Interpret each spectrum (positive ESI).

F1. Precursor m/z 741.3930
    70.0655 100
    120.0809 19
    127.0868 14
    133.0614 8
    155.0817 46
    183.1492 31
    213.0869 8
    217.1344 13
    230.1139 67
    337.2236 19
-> C36H53N8O9+; most likely C36H52N8O9 as [M+H]+. No structure assigned. RT = 4.8 min.
Chance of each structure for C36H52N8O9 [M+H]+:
- CCC(C)C(NC(=O)C1CCCN1C(=O)CNC(=O)C1CCCN1C(=O)C(N)Cc1ccccc1)C(=O)N1CCCC1C(=O)NC(CC(N)=O)C(=O)O: 0.39
- other: 0.61
Fragment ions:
- 230.1139 = C9H16N3O4+
- 217.1344 = C13H17N2O+
- 213.0869 = C9H13N2O4+
- 183.1492 = C10H19N2O+
- 155.0817 = C7H11N2O2+
- 133.0614 = C4H9N2O3+
- 127.0868 = C6H11N2O+
- 120.0809 = C8H10N+
- 70.0655 = C4H8N+

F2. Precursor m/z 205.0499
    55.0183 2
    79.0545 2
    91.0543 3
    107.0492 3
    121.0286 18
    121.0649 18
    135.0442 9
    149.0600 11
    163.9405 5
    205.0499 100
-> Ion formula C11H9O4+; adduct and structure open. RT = 4.9 min.
Fragment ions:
- 205.0499 = C11H9O4+ (precursor)
- 149.0600 = C9H9O2+ loss of C2O2
- 135.0442 = C8H7O2+ loss of C3H2O2
- 121.0649 = C8H9O+ loss of C3O3
- 121.0286 = C7H5O2+ loss of C4H4O2
- 107.0492 = C7H7O+ loss of C4H2O3
- 91.0543 = C7H7+
- 55.0183 = C3H3O+

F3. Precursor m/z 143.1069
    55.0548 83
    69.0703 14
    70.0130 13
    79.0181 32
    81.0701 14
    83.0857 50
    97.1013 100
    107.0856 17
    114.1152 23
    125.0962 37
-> C8H15O2+; most likely C8H14O2 as [M+H]+. No structure assigned. RT = 4.9 min.
Chance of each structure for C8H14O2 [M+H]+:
- CCCC1CCCC(=O)O1: 0.11
- other: 0.89
Fragment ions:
- 125.0962 = C8H13O+ loss of H2O
- 107.0856 = C8H11+ loss of 2 H2O
- 97.1013 = C7H13+ loss of CH2O2
- 83.0857 = C6H11+ loss of C2H4O2
- 81.0701 = C6H9+ loss of C2H6O2
- 69.0703 = C5H9+ loss of C3H6O2
- 55.0548 = C4H7+ loss of C4H8O2

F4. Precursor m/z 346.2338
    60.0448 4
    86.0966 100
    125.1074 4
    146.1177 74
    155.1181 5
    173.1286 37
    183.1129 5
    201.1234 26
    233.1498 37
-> C16H32N3O5+; most likely C16H31N3O5 as [M+H]+. No structure assigned. RT = 4.9 min.
Fragment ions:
- 233.1498 = C10H21N2O4+
- 201.1234 = C9H17N2O3+
- 183.1129 = C9H15N2O2+
- 173.1286 = C8H17N2O2+
- 155.1181 = C8H15N2O+
- 146.1177 = C7H16NO2+
- 86.0966 = C5H12N+
- 60.0448 = C2H6NO+

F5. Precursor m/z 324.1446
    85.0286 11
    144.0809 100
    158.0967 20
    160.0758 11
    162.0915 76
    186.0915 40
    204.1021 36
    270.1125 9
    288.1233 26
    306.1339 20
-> C16H22NO6+; most likely C16H21NO6 as [M+H]+. No structure assigned. RT = 4.9 min.
Chance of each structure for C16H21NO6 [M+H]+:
- OCCc1cn(C2OC(CO)C(O)C(O)C2O)c2ccccc12 (in silico): 0.12
- other: 0.88
Fragment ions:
- 306.1339 = C16H20NO5+ loss of H2O
- 288.1233 = C16H18NO4+ loss of 2 H2O
- 270.1125 = C16H16NO3+ loss of 3 H2O
- 204.1021 = C12H14NO2+
- 186.0915 = C12H12NO+
- 162.0915 = C10H12NO+
- 160.0758 = C10H10NO+
- 158.0967 = C11H12N+
- 144.0809 = C10H10N+
- 85.0286 = C4H5O2+

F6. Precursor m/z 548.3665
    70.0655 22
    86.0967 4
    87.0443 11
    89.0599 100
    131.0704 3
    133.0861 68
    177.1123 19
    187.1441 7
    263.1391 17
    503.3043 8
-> Ion formula C24H54NO12+; adduct and structure open. Likely class: Organooxygen compounds. RT = 4.9 min.
Fragment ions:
- 177.1123 = C8H17O4+
- 133.0861 = C6H13O3+
- 89.0599 = C4H9O2+
- 87.0443 = C4H7O2+

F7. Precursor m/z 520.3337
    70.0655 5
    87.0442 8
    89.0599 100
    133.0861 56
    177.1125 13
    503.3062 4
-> Ion formula C22H50NO12+; adduct and structure open. Likely class: Organooxygen compounds. RT = 4.9 min.
Fragment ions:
- 177.1125 = C8H17O4+
- 133.0861 = C6H13O3+
- 89.0599 = C4H9O2+
- 87.0442 = C4H7O2+

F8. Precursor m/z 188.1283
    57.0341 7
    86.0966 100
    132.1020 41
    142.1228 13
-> C9H18NO3+; most likely C9H17NO3 as [M+H]+. No structure assigned. Likely class: Carboxylic acids and derivatives. RT = 4.9 min.
Chance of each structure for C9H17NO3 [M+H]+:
- 4-methyl-2-(propanoylamino)pentanoic acid, CCC(=O)NC(CC(C)C)C(=O)O: 0.22
- other: 0.78
Fragment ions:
- 142.1228 = C8H16NO+ loss of CH2O2
- 132.1020 = C6H14NO2+ loss of C3H4O
- 86.0966 = C5H12N+
- 57.0341 = C3H5O+

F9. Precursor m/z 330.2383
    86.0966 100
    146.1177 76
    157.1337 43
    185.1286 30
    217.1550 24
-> C16H32N3O4+; most likely C16H31N3O4 as [M+H]+. No structure assigned. Likely class: Polypeptides. RT = 4.9 min.
Fragment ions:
- 217.1550 = C10H21N2O3+
- 185.1286 = C9H17N2O2+
- 157.1337 = C8H17N2O+
- 146.1177 = C7H16NO2+
- 86.0966 = C5H12N+

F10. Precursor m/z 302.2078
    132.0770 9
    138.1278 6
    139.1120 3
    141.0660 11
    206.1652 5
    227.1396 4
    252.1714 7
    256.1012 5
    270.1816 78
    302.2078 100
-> Ion formula C14H28N3O4+; adduct and structure open. This ion alone may not settle the call. RT = 4.9 min.
Fragment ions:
- 302.2078 = C14H28N3O4+ (precursor)
- 270.1816 = C13H24N3O3+ loss of CH4O
- 252.1714 = C13H22N3O2+ loss of CH6O2
- 227.1396 = C11H19N2O3+ loss of C3H9NO
- 206.1652 = C12H20N3+ loss of C2H8O4
- 141.0660 = C6H9N2O2+
- 138.1278 = C9H16N+
- 132.0770 = C4H10N3O2+

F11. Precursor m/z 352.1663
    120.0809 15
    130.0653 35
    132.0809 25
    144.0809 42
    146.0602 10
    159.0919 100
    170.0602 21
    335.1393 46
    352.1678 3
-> Trp-Phe, C20H21N3O3, [M+H]+, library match (level 2). SMILES NC(Cc1c[nH]c2ccccc12)C(=O)NC(Cc1ccccc1)C(=O)O Isomers are not excluded. Compound class: Organic acids and derivatives > Carboxylic acids and derivatives. RT = 5.0 min.
Fragment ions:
- 352.1678 = C20H22N3O3+ (precursor)
- 335.1393 = C20H19N2O3+ loss of NH3
- 170.0602 = C11H8NO+
- 159.0919 = C10H11N2+ tryptophan immonium
- 146.0602 = C9H8NO+
- 144.0809 = C10H10N+
- 132.0809 = C9H10N+ (piece *Cc1c[nH]c2ccccc12)
- 130.0653 = C9H8N+ indolylmethyl (quinolinium)
- 120.0809 = C8H10N+ phenylalanine immonium

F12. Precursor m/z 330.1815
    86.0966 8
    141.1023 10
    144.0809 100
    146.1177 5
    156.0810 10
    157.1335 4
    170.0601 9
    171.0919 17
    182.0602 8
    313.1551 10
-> C18H24N3O3+; most likely C18H23N3O3 as [M+H]+. No structure assigned. Likely class: Carboxylic acids and derivatives. RT = 5.0 min.
Chance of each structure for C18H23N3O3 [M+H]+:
- CC(C)CC(NC(=O)C1Cc2c([nH]c3ccccc23)CN1)C(=O)O (in silico): 0.10
- CCC(C)C(NC(=O)C1Cc2c([nH]c3ccccc23)CN1)C(=O)O (in silico): 0.03
- other: 0.87
Fragment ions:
- 313.1551 = C18H21N2O3+ loss of NH3
- 182.0602 = C12H8NO+
- 171.0919 = C11H11N2+
- 170.0601 = C11H8NO+
- 156.0810 = C11H10N+
- 146.1177 = C7H16NO2+
- 144.0809 = C10H10N+
- 141.1023 = C7H13N2O+
- 86.0966 = C5H12N+

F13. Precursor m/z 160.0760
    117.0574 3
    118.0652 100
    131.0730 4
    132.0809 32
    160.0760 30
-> Neutral formula C10H9NO ([M+H]+); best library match Indole-3-acetaldehyde, SMILES O=CCc1c[nH]c2ccccc12. No standard was run, so an isomer is possible. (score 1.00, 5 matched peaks). RT = 5.0 min.
Fragment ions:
- 160.0760 = C10H10NO+ (precursor)
- 132.0809 = C9H10N+ loss of CO
- 118.0652 = C8H8N+ loss of C2H2O

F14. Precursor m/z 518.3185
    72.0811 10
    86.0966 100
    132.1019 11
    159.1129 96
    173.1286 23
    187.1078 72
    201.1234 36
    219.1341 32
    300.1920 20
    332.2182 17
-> C23H44N5O8+; most likely C23H43N5O8 as [M+H]+. No structure assigned. RT = 5.0 min.
Fragment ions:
- 332.2182 = C15H30N3O5+
- 300.1920 = C14H26N3O4+
- 219.1341 = C9H19N2O4+
- 201.1234 = C9H17N2O3+
- 187.1078 = C8H15N2O3+
- 173.1286 = C8H17N2O2+
- 159.1129 = C7H15N2O2+
- 132.1019 = C6H14NO2+
- 86.0966 = C5H12N+
- 72.0811 = C4H10N+

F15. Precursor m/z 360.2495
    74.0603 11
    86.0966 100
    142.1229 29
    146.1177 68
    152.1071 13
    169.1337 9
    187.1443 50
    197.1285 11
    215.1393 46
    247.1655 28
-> C17H34N3O5+; most likely C17H33N3O5 as [M+H]+. No structure assigned. Likely class: Polypeptides. RT = 5.0 min.
Fragment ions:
- 247.1655 = C11H23N2O4+
- 215.1393 = C10H19N2O3+
- 197.1285 = C10H17N2O2+
- 187.1443 = C9H19N2O2+
- 169.1337 = C9H17N2O+
- 152.1071 = C9H14NO+
- 146.1177 = C7H16NO2+
- 142.1229 = C8H16NO+
- 86.0966 = C5H12N+
- 74.0603 = C3H8NO+

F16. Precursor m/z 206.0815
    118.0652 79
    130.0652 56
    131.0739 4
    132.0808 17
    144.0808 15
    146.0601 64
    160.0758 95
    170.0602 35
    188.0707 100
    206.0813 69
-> Indolelactic acid, C11H11NO3, [M+H]+, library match (level 2). SMILES O=C(O)C(O)Cc1c[nH]c2ccccc12 Stereochemistry is not determined. RT = 5.1 min.
Fragment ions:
- 206.0813 = C11H12NO3+ (precursor)
- 188.0707 = C11H10NO2+ loss of H2O
- 170.0602 = C11H8NO+ loss of 2 H2O
- 160.0758 = C10H10NO+ loss of CH2O2
- 146.0601 = C9H8NO+ loss of C2H4O2
- 144.0808 = C10H10N+ loss of CH2O3
- 132.0808 = C9H10N+ (piece *Cc1c[nH]c2ccccc12)
- 130.0652 = C9H8N+ indolylmethyl (quinolinium)
- 118.0652 = C8H8N+ (piece *c1c[nH]c2ccccc12)

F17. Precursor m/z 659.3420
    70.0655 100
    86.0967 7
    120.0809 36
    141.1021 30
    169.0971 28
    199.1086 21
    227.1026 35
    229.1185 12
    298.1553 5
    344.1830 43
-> Ion formula C32H47N6O9+; adduct and structure open. Likely class: Carboxylic acids and derivatives. RT = 5.1 min.
Fragment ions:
- 298.1553 = C17H20N3O2+
- 229.1185 = C10H17N2O4+
- 227.1026 = C10H15N2O4+
- 199.1086 = C9H15N2O3+
- 169.0971 = C8H13N2O2+
- 141.1021 = C7H13N2O+
- 120.0809 = C8H10N+
- 86.0967 = C5H12N+
- 70.0655 = C4H8N+

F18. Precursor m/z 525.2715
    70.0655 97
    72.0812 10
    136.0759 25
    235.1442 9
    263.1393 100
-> Ion formula C28H37N4O6+; adduct and structure open. RT = 5.1 min.
Fragment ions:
- 263.1393 = C14H19N2O3+
- 235.1442 = C13H19N2O2+
- 136.0759 = C8H10NO+
- 72.0812 = C4H10N+
- 70.0655 = C4H8N+

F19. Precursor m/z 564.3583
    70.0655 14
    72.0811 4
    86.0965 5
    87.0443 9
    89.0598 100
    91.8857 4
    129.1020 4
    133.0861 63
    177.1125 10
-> [M+NH4]+ of C24H50O13: dodecaethylene glycol, OCCOCCOCCOCCOCCOCCOCCOCCOCCOCCOCCOCCO. Likely class: Organooxygen compounds. RT = 5.1 min.
Chance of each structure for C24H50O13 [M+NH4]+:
- dodecaethylene glycol, OCCOCCOCCOCCOCCOCCOCCOCCOCCOCCOCCOCCO: 0.94
- other: 0.06
Fragment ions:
- 177.1125 = C8H17O4+ (piece *CCOCCOCCOCCO)
- 133.0861 = C6H13O3+ (piece *CCOCCOCCO)
- 89.0598 = C4H9O2+ (piece *CCOCCO)
- 87.0443 = C4H7O2+

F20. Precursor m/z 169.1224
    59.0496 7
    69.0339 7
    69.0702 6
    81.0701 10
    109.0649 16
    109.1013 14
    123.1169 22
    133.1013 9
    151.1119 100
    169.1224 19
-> Ion formula C10H17O2+; adduct and structure open. RT = 5.1 min.
Fragment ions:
- 169.1224 = C10H17O2+ (precursor)
- 151.1119 = C10H15O+ loss of H2O
- 133.1013 = C10H13+ loss of 2 H2O
- 123.1169 = C9H15+ loss of CH2O2
- 109.1013 = C8H13+ loss of C2H4O2
- 109.0649 = C7H9O+ loss of C3H8O
- 81.0701 = C6H9+ loss of C4H8O2
- 69.0702 = C5H9+
- 69.0339 = C4H5O+
- 59.0496 = C3H7O+

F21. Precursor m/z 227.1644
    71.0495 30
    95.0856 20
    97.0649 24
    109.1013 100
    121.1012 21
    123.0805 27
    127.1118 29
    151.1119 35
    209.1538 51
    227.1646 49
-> Ion formula C13H23O3+; adduct and structure open. RT = 5.1 min.
Fragment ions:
- 227.1646 = C13H23O3+ (precursor)
- 209.1538 = C13H21O2+ loss of H2O
- 151.1119 = C10H15O+ loss of C3H8O2
- 127.1118 = C8H15O+
- 123.0805 = C8H11O+
- 121.1012 = C9H13+
- 109.1013 = C8H13+
- 97.0649 = C6H9O+
- 95.0856 = C7H11+
- 71.0495 = C4H7O+

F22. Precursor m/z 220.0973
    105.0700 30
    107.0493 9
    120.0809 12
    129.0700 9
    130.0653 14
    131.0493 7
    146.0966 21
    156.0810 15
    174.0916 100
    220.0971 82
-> Ion formula C12H14NO3+; adduct and structure open. Likely class: Carboxylic acids and derivatives. RT = 5.1 min.
Fragment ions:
- 220.0971 = C12H14NO3+ (precursor)
- 174.0916 = C11H12NO+ loss of CH2O2
- 156.0810 = C11H10N+ loss of CH2O2 + H2O
- 146.0966 = C10H12N+ loss of C2H2O3
- 131.0493 = C9H7O+ loss of C3H7NO2
- 130.0653 = C9H8N+ loss of C3H6O3
- 129.0700 = C10H9+ loss of C2H5NO3
- 120.0809 = C8H10N+
- 107.0493 = C7H7O+
- 105.0700 = C8H9+

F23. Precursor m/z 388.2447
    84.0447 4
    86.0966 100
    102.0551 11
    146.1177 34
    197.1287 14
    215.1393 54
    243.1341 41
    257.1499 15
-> C18H34N3O6+; most likely C18H33N3O6 as [M+H]+. No structure assigned. Likely class: Polypeptides. RT = 5.1 min.
Fragment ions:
- 257.1499 = C12H21N2O4+
- 243.1341 = C11H19N2O4+
- 215.1393 = C10H19N2O3+
- 197.1287 = C10H17N2O2+
- 146.1177 = C7H16NO2+
- 102.0551 = C4H8NO2+
- 86.0966 = C5H12N+

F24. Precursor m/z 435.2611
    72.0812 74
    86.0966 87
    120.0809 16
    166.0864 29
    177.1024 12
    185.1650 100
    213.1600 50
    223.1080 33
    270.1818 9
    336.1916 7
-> C22H35N4O5+; most likely C22H34N4O5 as [M+H]+. No structure assigned. Likely class: Polypeptides. RT = 5.1 min.
Fragment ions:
- 336.1916 = C17H26N3O4+ loss of C5H9NO
- 270.1818 = C13H24N3O3+
- 223.1080 = C11H15N2O3+
- 213.1600 = C11H21N2O2+
- 185.1650 = C10H21N2O+
- 177.1024 = C10H13N2O+
- 166.0864 = C9H12NO2+
- 120.0809 = C8H10N+
- 86.0966 = C5H12N+
- 72.0812 = C4H10N+

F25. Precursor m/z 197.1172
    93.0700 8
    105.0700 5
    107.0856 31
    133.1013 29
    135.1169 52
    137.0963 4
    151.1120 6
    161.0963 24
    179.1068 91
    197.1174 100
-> Level 2: Loliolide | C11H16O3 | [M+H]+ | CC1(C)CC(O)CC2(C)OC(=O)C=C12. RT = 5.2 min.
Fragment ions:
- 197.1174 = C11H17O3+ (precursor)
- 179.1068 = C11H15O2+ loss of H2O
- 161.0963 = C11H13O+ loss of 2 H2O
- 151.1120 = C10H15O+ loss of CH2O2
- 137.0963 = C9H13O+ loss of C2H4O2
- 135.1169 = C10H15+ loss of CH2O3
- 133.1013 = C10H13+ loss of CH2O2 + H2O
- 107.0856 = C8H11+ loss of C3H6O3
- 105.0700 = C8H9+ loss of C3H8O3
- 93.0700 = C7H9+

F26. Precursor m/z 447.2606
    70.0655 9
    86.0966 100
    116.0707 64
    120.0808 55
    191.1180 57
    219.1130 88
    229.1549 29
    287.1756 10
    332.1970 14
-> C23H35N4O5+; most likely C23H34N4O5 as [M+H]+. No structure assigned. Likely class: Polypeptides. RT = 5.2 min.
Fragment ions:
- 332.1970 = C18H26N3O3+
- 287.1756 = C17H23N2O2+
- 229.1549 = C11H21N2O3+
- 219.1130 = C12H15N2O2+
- 191.1180 = C11H15N2O+
- 120.0808 = C8H10N+
- 116.0707 = C5H10NO2+
- 86.0966 = C5H12N+
- 70.0655 = C4H8N+

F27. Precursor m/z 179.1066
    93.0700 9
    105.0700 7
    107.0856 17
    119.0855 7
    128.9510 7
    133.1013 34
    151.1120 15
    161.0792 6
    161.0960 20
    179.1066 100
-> Ion formula C11H15O2+; adduct and structure open. May be an in-source fragment of F25. RT = 5.2 min.
Fragment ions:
- 179.1066 = C11H15O2+ (precursor)
- 161.0960 = C11H13O+ loss of H2O
- 151.1120 = C10H15O+ loss of CO
- 133.1013 = C10H13+ loss of CH2O2
- 119.0855 = C9H11+ loss of C2H4O2
- 107.0856 = C8H11+ loss of C3H4O2
- 105.0700 = C8H9+ loss of C3H6O2
- 93.0700 = C7H9+ loss of C4H6O2

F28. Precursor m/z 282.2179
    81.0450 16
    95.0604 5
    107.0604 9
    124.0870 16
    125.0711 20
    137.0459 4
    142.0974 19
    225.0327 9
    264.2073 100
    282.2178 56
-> C15H28N3O2+; most likely C15H27N3O2 as [M+H]+. No structure assigned. RT = 5.2 min.
Chance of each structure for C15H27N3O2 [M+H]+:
- CCCCCCCCC(=O)NC(CO)Cc1cnc[nH]1 (in silico): 0.20
- other: 0.80
Fragment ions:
- 282.2178 = C15H28N3O2+ (precursor)
- 264.2073 = C15H26N3O+ loss of H2O
- 142.0974 = C6H12N3O+
- 125.0711 = C6H9N2O+
- 124.0870 = C6H10N3+
- 107.0604 = C6H7N2+
- 95.0604 = C5H7N2+
- 81.0450 = C4H5N2+

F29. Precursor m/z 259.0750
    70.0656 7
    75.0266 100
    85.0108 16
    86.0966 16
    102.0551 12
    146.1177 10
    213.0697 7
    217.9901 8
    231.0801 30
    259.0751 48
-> C10H15N2O4S+; most likely C10H14N2O4S as [M+H]+. No structure assigned. RT = 5.2 min.
Fragment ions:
- 259.0751 = C10H15N2O4S+ (precursor)
- 231.0801 = C9H15N2O3S+ loss of CO
- 213.0697 = C9H13N2O2S+ loss of CH2O2
- 102.0551 = C4H8NO2+
- 86.0966 = C5H12N+
- 85.0108 = C4H5S+
- 75.0266 = C3H7S+
- 70.0656 = C4H8N+

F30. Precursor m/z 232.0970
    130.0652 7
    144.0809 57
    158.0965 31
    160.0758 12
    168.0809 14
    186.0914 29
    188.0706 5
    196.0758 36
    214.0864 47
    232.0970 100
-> C13H14NO3+; most likely C13H13NO3 as [M+H]+. No structure assigned. RT = 5.2 min.
Fragment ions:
- 232.0970 = C13H14NO3+ (precursor)
- 214.0864 = C13H12NO2+ loss of H2O
- 196.0758 = C13H10NO+ loss of 2 H2O
- 188.0706 = C11H10NO2+ loss of C2H4O
- 186.0914 = C12H12NO+ loss of CH2O2
- 168.0809 = C12H10N+ loss of CH2O2 + H2O
- 160.0758 = C10H10NO+ loss of C3H4O2
- 158.0965 = C11H12N+ loss of C2H2O3
- 144.0809 = C10H10N+ loss of C3H4O3
- 130.0652 = C9H8N+

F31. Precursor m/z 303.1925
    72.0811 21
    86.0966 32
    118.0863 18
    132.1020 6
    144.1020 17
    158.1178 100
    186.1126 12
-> C14H27N2O5+; most likely C14H26N2O5 as [M+H]+. No structure assigned. RT = 5.2 min.
Fragment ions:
- 186.1126 = C9H16NO3+
- 158.1178 = C8H16NO2+
- 144.1020 = C7H14NO2+
- 132.1020 = C6H14NO2+
- 118.0863 = C5H12NO2+
- 86.0966 = C5H12N+
- 72.0811 = C4H10N+

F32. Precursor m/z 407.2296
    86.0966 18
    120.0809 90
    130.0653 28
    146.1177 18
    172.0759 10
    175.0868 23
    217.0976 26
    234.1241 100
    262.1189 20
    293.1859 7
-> C20H31N4O5+; most likely C20H30N4O5 as [M+H]+. No structure assigned. Likely class: Polypeptides. RT = 5.2 min.
Chance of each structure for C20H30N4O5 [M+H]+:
- COC(=O)C(CC(C)C)NC(=O)C(Cc1ccccc1)NC(=O)C(N)CC(N)=O (in silico): 0.20
- other: 0.80
Fragment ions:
- 293.1859 = C16H25N2O3+
- 262.1189 = C13H16N3O3+
- 234.1241 = C12H16N3O2+
- 217.0976 = C12H13N2O2+
- 175.0868 = C10H11N2O+
- 172.0759 = C11H10NO+
- 146.1177 = C7H16NO2+
- 130.0653 = C9H8N+
- 120.0809 = C8H10N+
- 86.0966 = C5H12N+

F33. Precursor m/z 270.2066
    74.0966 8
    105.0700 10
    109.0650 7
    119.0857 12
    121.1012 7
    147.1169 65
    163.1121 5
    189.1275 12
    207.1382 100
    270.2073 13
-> Ion formula C15H28NO3+; adduct and structure open. RT = 5.2 min.
Fragment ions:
- 270.2073 = C15H28NO3+ (precursor)
- 207.1382 = C13H19O2+ loss of C2H9NO
- 189.1275 = C13H17O+ loss of C2H11NO2
- 147.1169 = C11H15+
- 121.1012 = C9H13+
- 119.0857 = C9H11+
- 109.0650 = C7H9O+
- 105.0700 = C8H9+

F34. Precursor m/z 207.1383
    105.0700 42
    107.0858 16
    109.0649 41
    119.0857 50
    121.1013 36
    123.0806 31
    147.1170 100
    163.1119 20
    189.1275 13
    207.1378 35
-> Ion formula C13H19O2+; adduct and structure open. Co-elutes with F33, which gives this ion as a fragment: possibly formed in the source. RT = 5.2 min.
Fragment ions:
- 207.1378 = C13H19O2+ (precursor)
- 189.1275 = C13H17O+ loss of H2O
- 163.1119 = C11H15O+ loss of C2H4O
- 147.1170 = C11H15+ loss of C2H4O2
- 123.0806 = C8H11O+ loss of C5H8O
- 121.1013 = C9H13+ loss of C4H6O2
- 119.0857 = C9H11+ loss of C4H8O2
- 109.0649 = C7H9O+ loss of C6H10O
- 107.0858 = C8H11+
- 105.0700 = C8H9+

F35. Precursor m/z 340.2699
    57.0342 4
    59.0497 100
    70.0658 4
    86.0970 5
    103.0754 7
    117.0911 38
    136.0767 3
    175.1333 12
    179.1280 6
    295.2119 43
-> C16H38NO6+; most likely C16H34O6 as [M+NH4]+. No structure assigned. Likely class: Organooxygen compounds. RT = 5.3 min.
Chance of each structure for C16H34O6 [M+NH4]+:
- COCC(C)OCC(C)OCC(C)OCC(C)OCC(C)O: 0.10
- COC(C)COC(C)COC(C)COC(C)COC(C)CO: 0.10
- other: 0.80
Fragment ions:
- 295.2119 = C14H31O6+ loss of C2H7N
- 179.1280 = C8H19O4+
- 175.1333 = C9H19O3+
- 117.0911 = C6H13O2+
- 103.0754 = C5H11O2+
- 59.0497 = C3H7O+

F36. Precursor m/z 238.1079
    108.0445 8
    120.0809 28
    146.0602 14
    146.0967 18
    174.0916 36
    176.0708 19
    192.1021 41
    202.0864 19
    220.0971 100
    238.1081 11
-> Ion formula C12H16NO4+; adduct and structure open. RT = 5.3 min.
Chance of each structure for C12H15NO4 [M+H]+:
- CC1OC(=O)C(n2c(C=O)ccc2CO)C1C: 0.07
- CC1OC(=O)Cn2c(C=O)ccc2C(O)C1C: 0.05
- other: 0.88
Fragment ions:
- 238.1081 = C12H16NO4+ (precursor)
- 220.0971 = C12H14NO3+ loss of H2O
- 202.0864 = C12H12NO2+ loss of 2 H2O
- 192.1021 = C11H14NO2+ loss of CH2O2
- 176.0708 = C10H10NO2+ loss of C2H6O2
- 174.0916 = C11H12NO+ loss of CH2O2 + H2O
- 146.0967 = C10H12N+ loss of C2H4O4
- 146.0602 = C9H8NO+ loss of C3H8O3
- 120.0809 = C8H10N+
- 108.0445 = C6H6NO+

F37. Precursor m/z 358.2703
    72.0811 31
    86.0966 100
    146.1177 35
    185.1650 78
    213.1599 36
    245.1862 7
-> C18H36N3O4+; most likely C18H35N3O4 as [M+H]+. No structure assigned. RT = 5.3 min.
Fragment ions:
- 245.1862 = C12H25N2O3+
- 213.1599 = C11H21N2O2+
- 185.1650 = C10H21N2O+
- 146.1177 = C7H16NO2+
- 86.0966 = C5H12N+
- 72.0811 = C4H10N+

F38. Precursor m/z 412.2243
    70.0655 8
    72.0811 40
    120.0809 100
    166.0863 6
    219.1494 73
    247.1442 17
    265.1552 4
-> C23H30N3O4+; most likely C23H29N3O4 as [M+H]+. No structure assigned. RT = 5.3 min.
Chance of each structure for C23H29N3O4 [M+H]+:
- Val-Phe-Phe, CC(C)C(N)C(=O)NC(Cc1ccccc1)C(=O)NC(Cc1ccccc1)C(=O)O: 0.30
- Phe-Val-Phe, CC(C)C(NC(=O)C(N)Cc1ccccc1)C(=O)NC(Cc1ccccc1)C(=O)O: 0.04
- other: 0.66
Fragment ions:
- 265.1552 = C14H21N2O3+
- 247.1442 = C14H19N2O2+
- 219.1494 = C13H19N2O+
- 166.0863 = C9H12NO2+
- 120.0809 = C8H10N+
- 72.0811 = C4H10N+
- 70.0655 = C4H8N+

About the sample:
MS platform: Q Exactive
This injection: method: reverse phase C18, positive ESI, Q Exactive; material: Burger; extract: methanol-water 1:1
Dataset: Burger ingredients common human diet
Keywords: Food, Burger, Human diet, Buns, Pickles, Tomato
